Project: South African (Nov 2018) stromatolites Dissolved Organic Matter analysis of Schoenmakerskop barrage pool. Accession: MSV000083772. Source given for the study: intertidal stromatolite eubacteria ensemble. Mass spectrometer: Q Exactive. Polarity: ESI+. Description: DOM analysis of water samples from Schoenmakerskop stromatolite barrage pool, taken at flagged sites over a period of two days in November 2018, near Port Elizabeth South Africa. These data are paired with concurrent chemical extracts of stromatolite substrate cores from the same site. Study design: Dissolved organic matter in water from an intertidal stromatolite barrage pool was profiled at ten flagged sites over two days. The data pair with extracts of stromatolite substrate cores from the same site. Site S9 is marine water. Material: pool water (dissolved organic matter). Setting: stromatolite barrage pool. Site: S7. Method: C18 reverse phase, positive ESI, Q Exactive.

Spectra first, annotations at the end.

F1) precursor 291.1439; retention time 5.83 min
83.049 <43%> [C5H7O+]  87.044 <53%> [C4H7O2+]  99.044 <10%> [C5H7O2+]  101.060 <100%> [C5H9O2+]  105.055 <16%> [C4H9O3+]  107.086 <9%> [C8H11+]  109.065 <9%> [C7H9O+]  145.101 <10%>  157.101 <9%> [C12H13+]  185.096 <9%>  231.099 <9%>  245.114 <9%>  273.116 <9%>  273.149 <14%>
F2) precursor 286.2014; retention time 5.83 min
85.028 <100%> [C4H5O2+]  105.070 <7%> [C8H9+]  109.065 <10%> [C7H9O+]  125.096 <16%> [C8H13O+]  133.101 <8%>  136.062 <22%>  148.062 <95%>  151.112 <6%> [C10H15O+]  193.086 <5%>  227.128 <27%> [C12H19O4+ (loss of C3H9N)]  251.128 <19%>  251.164 <5%> [C15H23O3+ (loss of H2O + NH3)]  269.138 <6%>  286.202 <45%> [C15H28NO4+ (precursor)]
F3) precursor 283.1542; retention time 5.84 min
83.086 <20%> [C6H11+]  107.085 <16%> [C8H11+]  109.101 <28%> [C8H13+]  111.080 <63%> [C7H11O+]  115.039 <19%> [C5H7O3+]  127.112 <41%> [C8H15O+]  139.039 <24%> [C7H7O3+]  169.122 <33%> [C10H17O2+]  170.096 <23%>  205.122 <17%> [C13H17O2+ (loss of C2H6O3)]  223.133 <66%> [C13H19O3+ (loss of C2H4O2)]  237.148 <23%> [C14H21O3+ (loss of CH2O2)]  265.143 <100%> [C15H21O4+ (loss of H2O)]  283.151 <48%> [C15H23O5+ (precursor)]
F4) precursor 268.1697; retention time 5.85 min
82.065 <4%>  91.054 <15%> [C7H7+]  105.070 <4%> [C8H9+]  132.081 <18%> [C9H10N+]  143.085 <13%> [C11H11+]  167.085 <6%> [C13H11+]  181.101 <6%> [C14H13+ (loss of C4H9NO)]  250.159 <100%> [C18H20N+ (loss of H2O)]  268.169 <8%> [C18H22NO+ (precursor)]
F5) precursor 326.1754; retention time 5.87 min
86.060 <5%> [C4H8NO+]  88.039 <31%> [C3H6NO2+]  91.054 <5%> [C7H7+]  99.044 <5%> [C5H7O2+]  102.055 <8%> [C4H8NO2+]  114.055 <16%> [C5H8NO2+]  140.071 <9%> [C7H10NO2+]  262.160 <9%> [C19H20N+ (loss of CH2O2 + H2O)]  291.123 <6%>  291.159 <4%>  308.164 <100%> [C20H22NO2+ (loss of H2O)]  309.133 <6%>  326.176 <42%> [C20H24NO3+ (precursor)]
F6) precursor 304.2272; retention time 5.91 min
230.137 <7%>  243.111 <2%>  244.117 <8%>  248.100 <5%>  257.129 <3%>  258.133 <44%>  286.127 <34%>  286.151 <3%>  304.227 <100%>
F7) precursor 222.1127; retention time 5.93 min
105.070 <85%> [C8H9+]  119.049 <5%> [C8H7O+]  122.096 <8%> [C8H12N+]  148.076 <100%> [C9H10NO+ (loss of C3H6O2)]  208.097 <11%> [C11H14NO3+ (loss of CH2)]  222.112 <27%> [C12H16NO3+ (precursor)]
F8) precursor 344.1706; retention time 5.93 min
107.086 <12%> [C8H11+]  123.080 <10%>  125.096 <18%> [C8H13O+]  129.018 <14%> [C5H5O4+]  165.091 <23%> [C10H13O2+]  189.091 <12%> [C12H13O2+]  207.102 <57%> [C12H15O3+]  225.112 <100%> [C12H17O4+]  231.102 <11%> [C14H15O3+]  249.112 <17%> [C14H17O4+ (loss of C2H9NO3)]  267.123 <17%> [C14H19O5+ (loss of C2H7NO2)]  291.159 <10%>  309.133 <12%> [C16H21O6+ (loss of H2O + NH3)]  309.170 <10%>

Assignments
F1 (291.1439): Ion C13H23O7+, likely [M+H]+ of C13H22O7; structure open.
F2 (286.2014): [M+H]+ of CAR 8:1, C15H27NO4 (rule-based lipid annotation).
F3 (283.1542): Composition C15H23O5+; not identified further. Estimated probability 1.00.
F4 (268.1697): C18H21NO, seen as [M+H]+. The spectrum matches Azacyclonol, OC(c1ccccc1)(c1ccccc1)C1CCNCC1 (MSI level 2).
F5 (326.1754): Ion C20H24NO3+, likely [M+H]+ of C20H23NO3; structure open.
Candidates for C20H23NO3 [M+H]+, with the chance of each: O=C(O)CN1CCC(C(O)(c2ccccc2)c2ccccc2)CC1 (in silico): 0.17; other: 0.83
F6 (304.2272): No confident match or formula.
F7 (222.1127): Ion C12H16NO3+, likely [M+H]+ of C12H15NO3; structure open. Likely class: Fatty Acyls. Estimated probability 1.00.
Candidates for C12H15NO3 [M+H]+, with the chance of each: methyl 3-oxo-3-(2-phenylethylamino)propanoate, COC(=O)CC(=O)NCCc1ccccc1: 0.18; O=C(O)CCC(=O)NCCc1ccccc1: 0.04; other: 0.78
F8 (344.1706): Ion C16H26NO7+, likely [M+NH4]+ of C16H22O7; structure open. Estimated probability 0.97.
